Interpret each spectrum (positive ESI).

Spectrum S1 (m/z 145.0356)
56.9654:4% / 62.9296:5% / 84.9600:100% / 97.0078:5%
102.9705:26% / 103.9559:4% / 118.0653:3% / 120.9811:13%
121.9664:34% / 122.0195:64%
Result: No annotation. It comes off at 500 s.

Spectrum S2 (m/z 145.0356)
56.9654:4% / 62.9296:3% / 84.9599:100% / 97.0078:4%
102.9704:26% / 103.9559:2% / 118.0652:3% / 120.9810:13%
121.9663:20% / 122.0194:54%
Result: Unknown. It comes off at 510 s.

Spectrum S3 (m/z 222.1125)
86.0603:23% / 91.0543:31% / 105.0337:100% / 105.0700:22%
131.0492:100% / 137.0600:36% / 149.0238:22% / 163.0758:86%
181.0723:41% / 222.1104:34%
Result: Ion formula C12H16NO3+; adduct and structure open. Estimated probability 0.99. It comes off at 511 s.

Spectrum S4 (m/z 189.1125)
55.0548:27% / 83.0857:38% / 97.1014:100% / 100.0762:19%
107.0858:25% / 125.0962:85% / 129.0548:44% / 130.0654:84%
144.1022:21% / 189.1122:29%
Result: Ion C9H17O4+, likely [M+H]+ of C9H16O4; structure open. Estimated probability 0.97. It comes off at 512 s.
Possible structures for C9H16O4 [M+H]+ (probability): 30% Azelaic acid, O=C(O)CCCCCCCC(=O)O | 70% not listed

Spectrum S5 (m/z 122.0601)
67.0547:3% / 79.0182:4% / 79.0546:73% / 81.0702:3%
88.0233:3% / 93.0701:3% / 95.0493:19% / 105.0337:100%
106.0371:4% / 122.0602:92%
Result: Ion formula C7H8NO+; adduct and structure open. Class: Benzene and substituted derivatives. Estimated probability 1.00. It comes off at 512 s.

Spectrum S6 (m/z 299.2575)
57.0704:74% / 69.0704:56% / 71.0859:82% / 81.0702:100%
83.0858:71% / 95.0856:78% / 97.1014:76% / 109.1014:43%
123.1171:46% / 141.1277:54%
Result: Ion formula C18H35O3+; adduct and structure open. Estimated probability 1.00. It comes off at 512 s.

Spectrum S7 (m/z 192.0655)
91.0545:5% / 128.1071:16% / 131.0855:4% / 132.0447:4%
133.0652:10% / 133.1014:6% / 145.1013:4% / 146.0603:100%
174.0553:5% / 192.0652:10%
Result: Ion C10H10NO3+, likely [M+H]+ of C10H9NO3; structure open. Estimated probability 0.96. It comes off at 516 s.
Possible structures for C10H9NO3 [M+H]+ (probability): 11% 5-hydroxyindole-3-acetic acid, O=C(O)Cc1c[nH]c2ccc(O)cc12 | 4% (2-oxo-2,3-dihydro-1H-indol-3-yl)acetic acid, O=C(O)CC1C(O)=Nc2ccccc21 | 85% not listed

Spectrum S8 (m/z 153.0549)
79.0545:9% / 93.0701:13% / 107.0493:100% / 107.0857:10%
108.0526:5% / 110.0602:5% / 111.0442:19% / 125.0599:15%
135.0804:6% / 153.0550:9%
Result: Ion formula C8H9O3+; adduct and structure open. Estimated probability 1.00. It comes off at 518 s.

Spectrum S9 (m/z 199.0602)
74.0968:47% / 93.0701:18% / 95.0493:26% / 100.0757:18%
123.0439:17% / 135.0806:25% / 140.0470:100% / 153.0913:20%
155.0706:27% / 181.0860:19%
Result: Ion C9H11O5+, likely [M+H]+ of C9H10O5; structure open. Estimated probability 0.99. It comes off at 519 s.
Possible structures for C9H10O5 [M+H]+ (probability): 18% Syringic acid, COc1cc(C(=O)O)cc(OC)c1O | 14% 3-Hydroxy-4,5-dimethoxybenzoic acid, COc1cc(C(=O)O)cc(O)c1OC | 68% not listed

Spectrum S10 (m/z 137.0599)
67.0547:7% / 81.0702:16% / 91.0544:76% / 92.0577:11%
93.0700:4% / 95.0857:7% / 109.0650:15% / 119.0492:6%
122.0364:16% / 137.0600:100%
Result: Ion formula C8H9O2+; adduct and structure open. Estimated probability 1.00. It comes off at 535 s.

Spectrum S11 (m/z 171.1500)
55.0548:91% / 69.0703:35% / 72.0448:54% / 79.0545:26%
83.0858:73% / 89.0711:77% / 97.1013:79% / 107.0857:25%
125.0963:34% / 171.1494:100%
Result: Ion formula C9H19N2O+; adduct and structure open. Estimated probability 0.99. It comes off at 536 s.

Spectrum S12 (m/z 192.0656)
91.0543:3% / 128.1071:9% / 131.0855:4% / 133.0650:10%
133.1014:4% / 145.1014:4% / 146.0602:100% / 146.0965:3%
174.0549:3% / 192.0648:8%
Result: Ion C10H10NO3+, likely [M+H]+ of C10H9NO3; structure open. Estimated probability 0.96. It comes off at 537 s.
Possible structures for C10H9NO3 [M+H]+ (probability): 11% 5-hydroxyindole-3-acetic acid, O=C(O)Cc1c[nH]c2ccc(O)cc12 | 4% (2-oxo-2,3-dihydro-1H-indol-3-yl)acetic acid, O=C(O)CC1C(O)=Nc2ccccc21 | 85% not listed

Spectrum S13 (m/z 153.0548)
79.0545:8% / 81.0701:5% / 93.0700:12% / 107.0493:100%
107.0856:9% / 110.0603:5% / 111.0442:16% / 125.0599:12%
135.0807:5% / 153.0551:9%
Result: Ion formula C8H9O3+; adduct and structure open. Estimated probability 1.00. It comes off at 538 s.

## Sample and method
Sample origin: Homo sapiens
Mass spectrometer: Q Exactive
Study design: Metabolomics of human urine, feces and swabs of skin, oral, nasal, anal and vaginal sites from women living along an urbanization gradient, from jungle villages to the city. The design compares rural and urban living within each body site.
Clinical group: healthy
Method: C18 positive ESI, Q Exactive
Extract: methanol
Material: urine
Dataset: Amerindians UrbanizationGradient
Keywords: feces, urine, skin, urban
Accession: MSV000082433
